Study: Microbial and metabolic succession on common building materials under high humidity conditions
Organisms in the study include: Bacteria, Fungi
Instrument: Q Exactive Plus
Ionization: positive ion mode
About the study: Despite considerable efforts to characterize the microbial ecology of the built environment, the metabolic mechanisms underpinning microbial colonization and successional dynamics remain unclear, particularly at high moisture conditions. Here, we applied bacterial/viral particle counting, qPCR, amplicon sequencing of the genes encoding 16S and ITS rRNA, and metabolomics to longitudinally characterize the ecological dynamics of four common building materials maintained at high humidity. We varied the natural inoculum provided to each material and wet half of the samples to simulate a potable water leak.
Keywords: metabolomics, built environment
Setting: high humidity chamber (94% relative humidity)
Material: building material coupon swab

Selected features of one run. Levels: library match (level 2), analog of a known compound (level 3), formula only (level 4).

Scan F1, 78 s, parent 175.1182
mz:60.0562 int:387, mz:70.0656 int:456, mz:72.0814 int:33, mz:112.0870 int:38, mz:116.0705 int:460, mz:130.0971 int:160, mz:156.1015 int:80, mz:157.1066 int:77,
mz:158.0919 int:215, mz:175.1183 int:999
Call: [M+H]+, C6H14N4O2, N=C(N)NCCCC(N)C(=O)O, Arginine [level 2].
Assigned peaks: 70.0656: C4H8N+ (C2H7N3O2 lost); 72.0814: C4H10N+ (C2H5N3O2 lost); 112.0870: C5H10N3+ (CH5NO2 lost); 116.0705: C5H10NO2+ from *CCCC(N)C(=O)O; 130.0971: C5H12N3O+ (CH3NO lost); 158.0919: C6H12N3O2+ (NH3 lost); 175.1183: precursor

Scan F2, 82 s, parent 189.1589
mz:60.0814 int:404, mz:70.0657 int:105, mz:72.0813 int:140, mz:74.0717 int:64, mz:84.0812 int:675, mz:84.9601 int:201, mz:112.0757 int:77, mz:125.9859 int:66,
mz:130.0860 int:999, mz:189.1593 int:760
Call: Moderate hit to Nepsilon,nepsilon,nepsilon-trimethyllysine, C[N+](C)(C)CCCCC(N)C(=O)[O-]; C9H20N2O2 as [M+H]+. The formula is firmer than the structure.
Assigned peaks: 60.0814: C3H10N+ (C6H11NO2 lost); 84.0812: C5H10N+ (C4H11NO2 lost); 130.0860: C6H12NO2+ (C3H9N lost); 189.1593: precursor

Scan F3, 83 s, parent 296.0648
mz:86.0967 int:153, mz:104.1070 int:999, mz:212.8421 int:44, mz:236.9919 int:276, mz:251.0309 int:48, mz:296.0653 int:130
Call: Best structure, with high confidence: Glycero-3-phosphocholine, C[N+](C)(C)CCOP(=O)([O-])OCC(O)CO (C8H20NO6P, [M+K]+). Confidence 0.95.
Possible structures for C8H20NO6P [M+K]+ (probability): Glycero-3-phosphocholine, C[N+](C)(C)CCOP(=O)([O-])OCC(O)CO (95%); other (5%)
Assigned peaks: 86.0967: C5H12N+; 104.1070: C5H14NO+ choline; 236.9919: C5H11KO6P+ from *CCOP(=O)([O-])OCC(O)CO; 296.0653: precursor

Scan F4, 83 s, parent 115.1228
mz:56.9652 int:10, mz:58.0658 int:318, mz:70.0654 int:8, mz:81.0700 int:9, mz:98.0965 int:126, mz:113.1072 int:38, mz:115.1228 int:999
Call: Composition C6H15N2+; not identified further. Confidence 1.00.
Assigned peaks: 58.0658: C3H8N+ (C3H7N lost); 98.0965: C6H12N+ (NH3 lost); 115.1228: precursor

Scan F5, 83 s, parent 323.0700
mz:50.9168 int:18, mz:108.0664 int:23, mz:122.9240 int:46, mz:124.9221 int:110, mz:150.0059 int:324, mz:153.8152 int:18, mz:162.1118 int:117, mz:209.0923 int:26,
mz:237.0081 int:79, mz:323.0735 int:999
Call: Unknown.

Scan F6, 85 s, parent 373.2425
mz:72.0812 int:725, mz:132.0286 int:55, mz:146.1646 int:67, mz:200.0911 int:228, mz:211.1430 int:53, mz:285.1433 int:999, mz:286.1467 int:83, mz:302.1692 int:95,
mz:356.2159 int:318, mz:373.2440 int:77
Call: C17H33N4O5+; most likely C17H32N4O5 as [M+H]+. No structure assigned. Class: Carboxylic acids and derivatives. Confidence 0.99.
Possible structures for C17H32N4O5 [M+H]+ (probability): Kojistatin A, CCC(C)C(NC(=O)C1OC1C(=O)O)C(=O)NCCCCNCCCN (19%); CC(C)CC(NC(=O)C1OC1C(=O)O)C(=O)N(CCCN)CCCCN (10%); CCC(C)C(NC(=O)C1OC1C(=O)O)C(=O)NCCCNCCCCN (in silico) (6%); other (65%)
Assigned peaks: 72.0812: C4H10N+; 132.0286: C4H6NO4+; 146.1646: C7H20N3+; 200.0911: C9H14NO4+ (C8H19N3O lost); 211.1430: C11H19N2O2+ (C6H14N2O3 lost); 285.1433: C13H21N2O5+ (C4H12N2 lost); 373.2440: precursor

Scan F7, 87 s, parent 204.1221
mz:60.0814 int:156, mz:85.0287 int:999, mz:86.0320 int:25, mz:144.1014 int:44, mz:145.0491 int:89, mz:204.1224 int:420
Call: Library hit: Acetylcarnitine; C9H18NO4; [M]+; CC(=O)OC(CC(=O)O)C[N+](C)(C)C.
Assigned peaks: 60.0814: C3H10N+ protonated trimethylamine; 85.0287: C4H5O2+ acylcarnitine marker; 144.1014: C7H14NO2+ (C2H4O2 lost); 145.0491: C6H9O4+ from *CC(CC(=O)O)OC(C)=O; 204.1224: precursor

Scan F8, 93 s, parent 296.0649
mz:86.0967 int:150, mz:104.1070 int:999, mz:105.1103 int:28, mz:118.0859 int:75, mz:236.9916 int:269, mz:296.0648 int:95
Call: Best structure, with high confidence: Glycero-3-phosphocholine, C[N+](C)(C)CCOP(=O)([O-])OCC(O)CO (C8H20NO6P, [M+K]+). Confidence 0.95.
Possible structures for C8H20NO6P [M+K]+ (probability): Glycero-3-phosphocholine, C[N+](C)(C)CCOP(=O)([O-])OCC(O)CO (95%); other (5%)
Assigned peaks: 86.0967: C5H12N+; 104.1070: C5H14NO+ choline; 118.0859: C5H12NO2+ (C3H8KO4P lost); 236.9916: C5H11KO6P+ from *CCOP(=O)([O-])OCC(O)CO; 296.0648: precursor

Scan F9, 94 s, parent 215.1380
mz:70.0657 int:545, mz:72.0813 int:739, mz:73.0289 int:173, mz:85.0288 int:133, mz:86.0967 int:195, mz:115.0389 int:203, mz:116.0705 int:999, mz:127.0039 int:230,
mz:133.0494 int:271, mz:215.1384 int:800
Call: C10H19N2O3+; most likely C10H18N2O3 as [M+H]+. No structure assigned. Class: Carboxylic acids and derivatives. Confidence 0.97.
Assigned peaks: 70.0657: C4H8N+ (C6H11NO3 lost); 72.0813: C4H10N+ (C6H9NO3 lost); 73.0289: C3H5O2+ (C7H14N2O lost); 85.0288: C4H5O2+ (C6H14N2O lost); 86.0967: C5H12N+ (C5H7NO3 lost); 115.0389: C5H7O3+ (C5H12N2 lost); 116.0705: C5H10NO2+ (C5H9NO lost); 215.1384: precursor

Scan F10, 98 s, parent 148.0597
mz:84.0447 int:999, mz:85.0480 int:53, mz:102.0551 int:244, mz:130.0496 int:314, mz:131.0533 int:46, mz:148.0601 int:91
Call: Putatively glutamic acid (C5H9NO4, [M+H]+): O=C(O)C(N)CCC(=O)O.
Assigned peaks: 84.0447: C4H6NO+ (CH2O2 + H2O lost); 102.0551: C4H8NO2+ (CH2O2 lost); 130.0496: C5H8NO3+ (H2O lost); 148.0601: precursor

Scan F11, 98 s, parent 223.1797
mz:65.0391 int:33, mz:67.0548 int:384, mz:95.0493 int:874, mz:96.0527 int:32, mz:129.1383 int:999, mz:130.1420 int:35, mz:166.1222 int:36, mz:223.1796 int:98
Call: Composition C13H23N2O+; not identified further. Confidence 0.99.
Assigned peaks: 67.0548: C5H7+ (C8H16N2O lost); 95.0493: C6H7O+ (C7H16N2 lost); 129.1383: C7H17N2+ (C6H6O lost); 223.1796: precursor

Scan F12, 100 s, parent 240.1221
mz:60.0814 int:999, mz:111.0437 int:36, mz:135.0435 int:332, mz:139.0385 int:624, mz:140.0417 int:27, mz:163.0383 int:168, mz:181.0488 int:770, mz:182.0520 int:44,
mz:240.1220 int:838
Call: Composition C12H18NO4+; not identified further. Class: Carboxylic acids and derivatives. Confidence 1.00.
Assigned peaks: 60.0814: C3H10N+ (C9H8O4 lost); 135.0435: C8H7O2+ (C4H11NO2 lost); 139.0385: C7H7O3+ (C5H11NO lost); 163.0383: C9H7O3+ (C3H11NO lost); 181.0488: C9H9O4+ (C3H9N lost); 240.1220: precursor

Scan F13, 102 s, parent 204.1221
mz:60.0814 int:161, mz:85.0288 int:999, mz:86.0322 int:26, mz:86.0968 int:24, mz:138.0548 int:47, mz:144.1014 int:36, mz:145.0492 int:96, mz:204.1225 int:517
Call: [M]+ of Acetylcarnitine (C9H18NO4); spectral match. CC(=O)OC(CC(=O)O)C[N+](C)(C)C.
Assigned peaks: 60.0814: C3H10N+ protonated trimethylamine; 85.0288: C4H5O2+ acylcarnitine marker; 144.1014: C7H14NO2+ (C2H4O2 lost); 145.0492: C6H9O4+ from *CC(CC(=O)O)OC(C)=O; 204.1225: precursor

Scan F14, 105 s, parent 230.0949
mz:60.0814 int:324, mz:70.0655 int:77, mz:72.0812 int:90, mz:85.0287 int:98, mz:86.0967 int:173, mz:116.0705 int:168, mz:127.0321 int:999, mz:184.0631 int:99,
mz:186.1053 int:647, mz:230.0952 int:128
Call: Composition C9H16N3O2S+; not identified further. Class: Carboxylic acids and derivatives. Confidence 1.00.
Assigned peaks: 60.0814: C3H10N+ (C6H6N2O2S lost); 70.0655: C4H8N+ (C5H8N2O2S lost); 72.0812: C4H10N+ (C5H6N2O2S lost); 85.0287: C4H5O2+ (C5H11N3S lost); 86.0967: C5H12N+ (C4H4N2O2S lost); 116.0705: C5H10NO2+ (C4H6N2S lost); 127.0321: C5H7N2S+ (C4H9NO2 lost); 186.1053: C8H16N3S+ (CO2 lost); 230.0952: precursor

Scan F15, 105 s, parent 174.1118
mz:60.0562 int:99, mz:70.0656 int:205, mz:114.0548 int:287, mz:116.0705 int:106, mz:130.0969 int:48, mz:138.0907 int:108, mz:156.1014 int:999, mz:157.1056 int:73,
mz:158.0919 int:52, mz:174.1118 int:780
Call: C8H16NO3+; most likely C8H15NO3 as [M+H]+. No structure assigned. Confidence 0.85.
Possible structures for C8H15NO3 [M+H]+ (probability): swainsonine, OC1CN2CCCC(O)C2C1O (27%); other (73%)
Assigned peaks: 70.0656: C4H8N+ (C4H8O3 lost); 114.0548: C5H8NO2+ (C3H8O lost); 116.0705: C5H10NO2+ (C3H6O lost); 138.0907: C8H12NO+ (2 H2O lost); 156.1014: C8H14NO2+ (H2O lost); 174.1118: precursor

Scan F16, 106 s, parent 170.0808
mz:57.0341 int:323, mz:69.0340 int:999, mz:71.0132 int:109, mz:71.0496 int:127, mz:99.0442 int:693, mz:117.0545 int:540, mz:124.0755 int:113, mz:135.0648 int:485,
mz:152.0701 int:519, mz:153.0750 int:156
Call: C8H12NO3+; most likely C8H11NO3 as [M+H]+. No structure assigned. Confidence 0.75.
Assigned peaks: 57.0341: C3H5O+ (C5H7NO2 lost); 69.0340: C4H5O+ (C4H7NO2 lost); 71.0132: C3H3O2+ (C5H9NO lost); 71.0496: C4H7O+ (C4H5NO2 lost); 99.0442: C5H7O2+ (C3H5NO lost); 117.0545: C5H9O3+ (C3H3N lost); 124.0755: C7H10NO+ (CH2O2 lost); 152.0701: C8H10NO2+ (H2O lost)

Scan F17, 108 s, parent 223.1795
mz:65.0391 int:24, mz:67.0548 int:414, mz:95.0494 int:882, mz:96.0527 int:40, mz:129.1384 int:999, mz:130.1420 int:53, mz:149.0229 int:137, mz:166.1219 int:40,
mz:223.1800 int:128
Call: Composition C13H23N2O+; not identified further. Confidence 0.99.
Assigned peaks: 67.0548: C5H7+ (C8H16N2O lost); 95.0494: C6H7O+ (C7H16N2 lost); 129.1384: C7H17N2+ (C6H6O lost); 223.1800: precursor

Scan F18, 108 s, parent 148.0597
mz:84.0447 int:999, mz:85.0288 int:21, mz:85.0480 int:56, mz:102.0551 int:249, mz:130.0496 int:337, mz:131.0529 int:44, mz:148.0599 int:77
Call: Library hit: glutamic acid; C5H9NO4; [M+H]+; NC(CCC(=O)O)C(=O)O.
Assigned peaks: 84.0447: C4H6NO+ (CH2O2 + H2O lost); 85.0288: C4H5O2+ (CH5NO2 lost); 102.0551: C4H8NO2+ (CH2O2 lost); 130.0496: C5H8NO3+ (H2O lost); 148.0599: precursor

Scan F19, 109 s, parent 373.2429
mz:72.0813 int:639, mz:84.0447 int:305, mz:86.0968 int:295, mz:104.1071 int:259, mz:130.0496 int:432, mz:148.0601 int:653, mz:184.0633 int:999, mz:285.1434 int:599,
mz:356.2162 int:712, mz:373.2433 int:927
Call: C17H33N4O5+; most likely C17H32N4O5 as [M+H]+. No structure assigned. Class: Carboxylic acids and derivatives. Confidence 0.93.
Possible structures for C17H32N4O5 [M+H]+ (probability): Kojistatin A, CCC(C)C(NC(=O)C1OC1C(=O)O)C(=O)NCCCCNCCCN (23%); CC(C)CC(NC(=O)C1OC1C(=O)O)C(=O)N(CCCN)CCCCN (6%); CC(C)CC(NC(=O)C1OC1C(=O)O)C(=O)NCCCCNCCCN (in silico) (3%); other (68%)
Assigned peaks: 72.0813: C4H10N+; 84.0447: C4H6NO+; 86.0968: C5H12N+; 104.1071: C5H14NO+; 130.0496: C5H8NO3+; 148.0601: C5H10NO4+; 184.0633: C11H8N2O+•; 285.1434: C13H21N2O5+ (C4H12N2 lost); 356.2162: C17H30N3O5+ (NH3 lost); 373.2433: precursor

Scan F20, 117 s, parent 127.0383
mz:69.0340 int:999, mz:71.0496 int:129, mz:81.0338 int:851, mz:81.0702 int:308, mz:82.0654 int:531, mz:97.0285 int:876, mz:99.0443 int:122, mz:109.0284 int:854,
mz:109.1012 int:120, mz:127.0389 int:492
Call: Composition C6H7O3+; not identified further. Possibly formed in the source. Confidence 0.98.
Assigned peaks: 69.0340: C4H5O+ (C2H2O2 lost); 71.0496: C4H7O+ (C2O2 lost); 81.0338: C5H5O+ (CH2O2 lost); 97.0285: C5H5O2+ (CH2O lost); 99.0443: C5H7O2+ (CO lost); 109.0284: C6H5O2+ (H2O lost); 127.0389: precursor

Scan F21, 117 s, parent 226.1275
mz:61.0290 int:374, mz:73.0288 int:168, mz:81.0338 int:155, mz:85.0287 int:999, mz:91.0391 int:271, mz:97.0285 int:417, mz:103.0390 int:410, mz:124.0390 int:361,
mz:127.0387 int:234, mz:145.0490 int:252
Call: Composition C8H20NO6+; not identified further. Class: Organooxygen compounds. Confidence 1.00.
Assigned peaks: 61.0290: C2H5O2+ (C6H15NO4 lost); 73.0288: C3H5O2+ (C5H15NO4 lost); 81.0338: C5H5O+ (C3H15NO5 lost); 85.0287: C4H5O2+ (C4H15NO4 lost); 91.0391: C3H7O3+ (C5H13NO3 lost); 97.0285: C5H5O2+ (C3H15NO4 lost); 103.0390: C4H7O3+ (C4H13NO3 lost); 127.0387: C6H7O3+ (C2H13NO3 lost); 145.0490: C6H9O4+ (C2H11NO2 lost)

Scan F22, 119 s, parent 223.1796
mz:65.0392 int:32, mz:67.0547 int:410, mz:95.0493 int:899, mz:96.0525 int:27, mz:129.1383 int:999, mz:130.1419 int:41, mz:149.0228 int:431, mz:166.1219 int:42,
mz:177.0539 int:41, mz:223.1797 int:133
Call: C13H23N2O+; most likely C13H22N2O as [M+H]+. No structure assigned. Confidence 0.99.
Possible structures for C13H22N2O [M+H]+ (probability): Nigragillin, CC=CC=CC(=O)N1CC(C)N(C)CC1C (28%); 1-(2,4,6-trimethylpiperazin-1-yl)hexa-2,4-dien-1-one, CC=CC=CC(=O)N1C(C)CN(C)CC1C (10%); other (62%)
Assigned peaks: 67.0547: C5H7+ (C8H16N2O lost); 95.0493: C6H7O+ (C7H16N2 lost); 129.1383: C7H17N2+ (C6H6O lost); 166.1219: C10H16NO+ (C3H7N lost); 223.1797: precursor

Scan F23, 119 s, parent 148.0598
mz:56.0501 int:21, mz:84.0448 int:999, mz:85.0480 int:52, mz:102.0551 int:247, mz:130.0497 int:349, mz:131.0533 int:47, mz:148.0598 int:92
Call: Level 2: glutamic acid | C5H9NO4 | [M+H]+ | C(=O)(O)C(N)CCC(=O)O.
Assigned peaks: 56.0501: C3H6N+ (C2H4O4 lost); 84.0448: C4H6NO+ (CH2O2 + H2O lost); 102.0551: C4H8NO2+ (CH2O2 lost); 130.0497: C5H8NO3+ (H2O lost); 148.0598: precursor

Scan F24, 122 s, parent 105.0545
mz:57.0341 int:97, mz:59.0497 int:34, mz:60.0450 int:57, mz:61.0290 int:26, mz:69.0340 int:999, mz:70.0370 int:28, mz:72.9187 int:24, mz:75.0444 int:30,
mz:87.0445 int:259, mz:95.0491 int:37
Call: Composition C4H9O3+; not identified further. Confidence 1.00.
Assigned peaks: 57.0341: C3H5O+ (CH4O2 lost); 69.0340: C4H5O+ (2 H2O lost); 87.0445: C4H7O2+ (H2O lost)

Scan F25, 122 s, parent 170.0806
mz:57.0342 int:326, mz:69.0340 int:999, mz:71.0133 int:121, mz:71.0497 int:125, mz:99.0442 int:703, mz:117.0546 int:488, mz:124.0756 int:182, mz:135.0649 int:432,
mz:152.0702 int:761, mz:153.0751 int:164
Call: C8H12NO3+; most likely C8H11NO3 as [M+H]+. No structure assigned. Confidence 0.76.
Assigned peaks: 57.0342: C3H5O+ (C5H7NO2 lost); 69.0340: C4H5O+ (C4H7NO2 lost); 71.0133: C3H3O2+ (C5H9NO lost); 71.0497: C4H7O+ (C4H5NO2 lost); 99.0442: C5H7O2+ (C3H5NO lost); 117.0546: C5H9O3+ (C3H3N lost); 124.0756: C7H10NO+ (CH2O2 lost); 152.0702: C8H10NO2+ (H2O lost)

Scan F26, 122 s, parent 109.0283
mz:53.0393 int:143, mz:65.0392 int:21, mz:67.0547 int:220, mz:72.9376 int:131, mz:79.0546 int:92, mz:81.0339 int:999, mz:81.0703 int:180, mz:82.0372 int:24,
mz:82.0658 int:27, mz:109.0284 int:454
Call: Composition C6H5O2+; not identified further. Confidence 0.96.
Possible structures (probability): 1,4-benzoquinone, O=C1C=CC(=O)C=C1 as [M+H]+ (45%); 1,2-Benzoquinone, O=C1C=CC=CC1=O as [M+H]+ (16%); Pyrogallol, Oc1cccc(O)c1O as [M+H-H2O]+ (4%); Hydroxyquinol, Oc1ccc(O)c(O)c1 as [M+H-H2O]+ (4%); other (31%)
Assigned peaks: 53.0393: C4H5+ (C2O2 lost); 81.0339: C5H5O+ (CO lost); 109.0284: precursor

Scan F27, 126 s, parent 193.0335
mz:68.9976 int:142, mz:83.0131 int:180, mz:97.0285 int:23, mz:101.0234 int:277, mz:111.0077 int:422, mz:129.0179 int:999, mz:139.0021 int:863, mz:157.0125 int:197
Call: C6H9O7+; most likely C6H8O7 as [M+H]+. No structure assigned. Confidence 1.00.
Possible structures for C6H8O7 [M+H]+ (probability): Citric acid, O=C(O)CC(O)(CC(=O)O)C(=O)O (44%); 2,3,4,5-tetrahydroxy-6-oxohex-2-enoic acid, O=CC(O)C(O)C(O)=C(O)C(=O)O (17%); 2-[(3R)-3,5,5-trihydroxy-2-oxooxolan-3-yl]acetic acid, O=C(O)CC1(O)CC(O)(O)OC1=O (5%); 3,5,6-trihydroxy-4-oxooxane-2-carboxylic acid, O=C1C(O)C(O)OC(C(=O)O)C1O (5%); other (29%)
Assigned peaks: 68.9976: C3HO2+ (C3H8O5 lost); 83.0131: C4H3O2+ (C2H6O5 lost); 101.0234: C4H5O3+ (C2H4O4 lost); 111.0077: C5H3O3+ (CH6O4 lost); 129.0179: C5H5O4+ (CH2O2 + H2O lost); 157.0125: C6H5O5+ (2 H2O lost)

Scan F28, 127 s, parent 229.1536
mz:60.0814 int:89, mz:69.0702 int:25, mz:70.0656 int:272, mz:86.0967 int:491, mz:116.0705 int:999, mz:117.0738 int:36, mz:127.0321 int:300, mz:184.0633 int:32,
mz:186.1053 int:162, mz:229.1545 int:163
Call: C11H20N2O3, seen as [M+H]+. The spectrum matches H-Ile-Pro-OH, CCC(C)C(N)C(=O)N1CCCC1C(=O)O (MSI level 2). Regioisomers cannot be ruled out by MS2.
Assigned peaks: 69.0702: C5H9+ (C6H12N2O3 lost); 70.0656: C4H8N+ (C7H13NO3 lost); 86.0967: C5H12N+ (C6H9NO3 lost); 116.0705: C5H10NO2+ (C6H11NO lost); 229.1545: precursor

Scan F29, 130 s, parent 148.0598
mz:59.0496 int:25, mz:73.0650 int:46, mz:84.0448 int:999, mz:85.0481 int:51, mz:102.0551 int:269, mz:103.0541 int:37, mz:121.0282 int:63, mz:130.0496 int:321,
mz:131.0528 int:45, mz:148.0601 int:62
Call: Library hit: glutamic acid; C5H9NO4; [M+H]+; OC(=O)C(N)CCC(=O)O.
Assigned peaks: 84.0448: C4H6NO+ (CH2O2 + H2O lost); 102.0551: C4H8NO2+ (CH2O2 lost); 130.0496: C5H8NO3+ (H2O lost); 148.0601: precursor

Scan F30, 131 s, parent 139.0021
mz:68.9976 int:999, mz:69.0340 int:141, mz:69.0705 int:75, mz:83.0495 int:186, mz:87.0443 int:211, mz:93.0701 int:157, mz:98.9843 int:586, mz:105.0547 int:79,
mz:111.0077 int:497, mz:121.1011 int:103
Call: Composition C6H3O4+; not identified further. Possibly formed in the source. Confidence 0.93.
Assigned peaks: 68.9976: C3HO2+ (C3H2O2 lost); 111.0077: C5H3O3+ (CO lost)

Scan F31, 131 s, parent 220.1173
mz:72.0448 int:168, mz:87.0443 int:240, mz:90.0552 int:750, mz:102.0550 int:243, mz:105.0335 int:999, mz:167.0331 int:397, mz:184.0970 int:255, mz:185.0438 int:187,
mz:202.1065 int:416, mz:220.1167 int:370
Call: C9H18NO5+; most likely C9H17NO5 as [M+H]+. No structure assigned. Confidence 0.96.
Possible structures for C9H17NO5 [M+H]+ (probability): pantothenic acid, CC(C)(CO)C(O)C(=O)NCCC(=O)O (13%); other (87%)
Assigned peaks: 72.0448: C3H6NO+ (C6H12O4 lost); 87.0443: C4H7O2+ (C5H11NO3 lost); 90.0552: C3H8NO2+ (C6H10O3 lost); 102.0550: C4H8NO2+ (C5H10O3 lost); 105.0335: C7H5O+ (C2H13NO4 lost); 184.0970: C9H14NO3+ (2 H2O lost); 202.1065: C9H16NO4+ (H2O lost); 220.1167: precursor

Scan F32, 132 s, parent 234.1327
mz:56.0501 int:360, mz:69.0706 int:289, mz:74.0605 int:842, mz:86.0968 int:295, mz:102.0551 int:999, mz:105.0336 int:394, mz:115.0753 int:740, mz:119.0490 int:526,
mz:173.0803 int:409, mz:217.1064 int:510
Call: C10H20NO5+; most likely C10H19NO5 as [M+H]+. No structure assigned. Confidence 0.97.
Assigned peaks: 56.0501: C3H6N+ (C7H14O5 lost); 69.0706: C5H9+ (C5H11NO5 lost); 74.0605: C3H8NO+ (C7H12O4 lost); 86.0968: C5H12N+ (C5H8O5 lost); 102.0551: C4H8NO2+ (C6H12O3 lost); 105.0336: C7H5O+ (C3H15NO4 lost); 115.0753: C6H11O2+ (C4H9NO3 lost); 119.0490: C8H7O+ (C2H13NO4 lost); 173.0803: C8H13O4+ (C2H7NO lost); 217.1064: C10H17O5+ (NH3 lost)

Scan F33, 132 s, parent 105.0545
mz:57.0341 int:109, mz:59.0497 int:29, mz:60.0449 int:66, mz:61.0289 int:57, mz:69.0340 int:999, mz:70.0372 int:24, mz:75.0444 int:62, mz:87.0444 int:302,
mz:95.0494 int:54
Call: Composition C4H9O3+; not identified further. Confidence 1.00.
Assigned peaks: 57.0341: C3H5O+ (CH4O2 lost); 61.0289: C2H5O2+ (C2H4O lost); 69.0340: C4H5O+ (2 H2O lost); 75.0444: C3H7O2+ (CH2O lost); 87.0444: C4H7O2+ (H2O lost)

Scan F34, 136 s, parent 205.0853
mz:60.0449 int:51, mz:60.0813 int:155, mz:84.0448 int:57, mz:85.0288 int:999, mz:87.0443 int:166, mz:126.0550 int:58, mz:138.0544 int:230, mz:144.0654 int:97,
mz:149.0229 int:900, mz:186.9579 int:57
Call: Composition C12H13O3+; not identified further. Confidence 0.96.
Possible structures for C12H14O4 [M+H-H2O]+ (probability): Monobutyl phthalate, CCCCOC(=O)c1ccccc1C(=O)O (27%); Diethyl phthalate, CCOC(=O)c1ccccc1C(=O)OCC (6%); other (67%)
Assigned peaks: 85.0288: C4H5O2+ (C8H8O lost); 87.0443: C4H7O2+ (C8H6O lost); 149.0229: C8H5O3+ (C4H8 lost)

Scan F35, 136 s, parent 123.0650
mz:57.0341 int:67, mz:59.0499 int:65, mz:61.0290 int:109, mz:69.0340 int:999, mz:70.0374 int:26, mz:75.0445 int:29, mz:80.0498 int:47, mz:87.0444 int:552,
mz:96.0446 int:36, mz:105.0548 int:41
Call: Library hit: Erythritol; C4H10O4; [M+H]+; OCC(O)C(O)CO.
Assigned peaks: 57.0341: C3H5O+ (CH6O3 lost); 59.0499: C3H7O+ (CH2O2 + H2O lost); 61.0290: C2H5O2+ (C2H6O2 lost); 69.0340: C4H5O+ (3 H2O lost); 87.0444: C4H7O2+ (2 H2O lost); 105.0548: C4H9O3+ (H2O lost)

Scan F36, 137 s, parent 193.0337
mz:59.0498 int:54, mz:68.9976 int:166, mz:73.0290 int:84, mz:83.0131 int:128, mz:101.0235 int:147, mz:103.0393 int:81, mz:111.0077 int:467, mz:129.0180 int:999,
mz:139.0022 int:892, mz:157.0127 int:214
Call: C6H9O7+; most likely C6H8O7 as [M+H]+. No structure assigned. Confidence 0.99.
Possible structures for C6H8O7 [M+H]+ (probability): Citric acid, O=C(O)CC(O)(CC(=O)O)C(=O)O (44%); 2,3,4,5-tetrahydroxy-6-oxohex-2-enoic acid, O=CC(O)C(O)C(O)=C(O)C(=O)O (17%); 2-[(3R)-3,5,5-trihydroxy-2-oxooxolan-3-yl]acetic acid, O=C(O)CC1(O)CC(O)(O)OC1=O (5%); 3,5,6-trihydroxy-4-oxooxane-2-carboxylic acid, O=C1C(O)C(O)OC(C(=O)O)C1O (5%); other (29%)
Assigned peaks: 59.0498: C3H7O+ (C3H2O6 lost); 68.9976: C3HO2+ (C3H8O5 lost); 73.0290: C3H5O2+ (C3H4O5 lost); 83.0131: C4H3O2+ (C2H6O5 lost); 101.0235: C4H5O3+ (C2H4O4 lost); 103.0393: C4H7O3+ (C2H2O4 lost); 111.0077: C5H3O3+ (CH6O4 lost); 129.0180: C5H5O4+ (CH2O2 + H2O lost); 157.0127: C6H5O5+ (2 H2O lost)

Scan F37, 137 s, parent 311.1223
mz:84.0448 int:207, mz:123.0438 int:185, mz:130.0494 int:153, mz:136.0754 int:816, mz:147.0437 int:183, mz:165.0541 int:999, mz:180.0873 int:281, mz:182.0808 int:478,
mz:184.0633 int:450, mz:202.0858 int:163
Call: Tentative: Glutamyltyrosine (C14H18N2O6, [M+H]+), NC(CCC(=O)NC(Cc1ccc(O)cc1)C(=O)O)C(=O)O, or a close isomer.
Assigned peaks: 84.0448: C4H6NO+; 123.0438: C7H7O2+ (C7H12N2O4 lost); 130.0494: C5H8NO3+ (C9H11NO3 lost); 136.0754: C8H10NO+ (C6H9NO5 lost); 147.0437: C9H7O2+ (C5H12N2O4 lost); 165.0541: C9H9O3+ (C5H10N2O3 lost); 182.0808: C9H12NO3+ (C5H7NO3 lost); 202.0858: C12H12NO2+ (C2H7NO4 lost)

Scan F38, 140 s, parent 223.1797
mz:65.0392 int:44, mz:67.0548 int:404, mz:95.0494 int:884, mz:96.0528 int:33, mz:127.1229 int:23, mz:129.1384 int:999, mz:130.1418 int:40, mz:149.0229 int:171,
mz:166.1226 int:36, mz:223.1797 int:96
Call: Composition C13H23N2O+; not identified further. Confidence 0.99.
Assigned peaks: 65.0392: C5H5+ (C8H18N2O lost); 67.0548: C5H7+ (C8H16N2O lost); 95.0494: C6H7O+ (C7H16N2 lost); 129.1384: C7H17N2+ (C6H6O lost); 223.1797: precursor
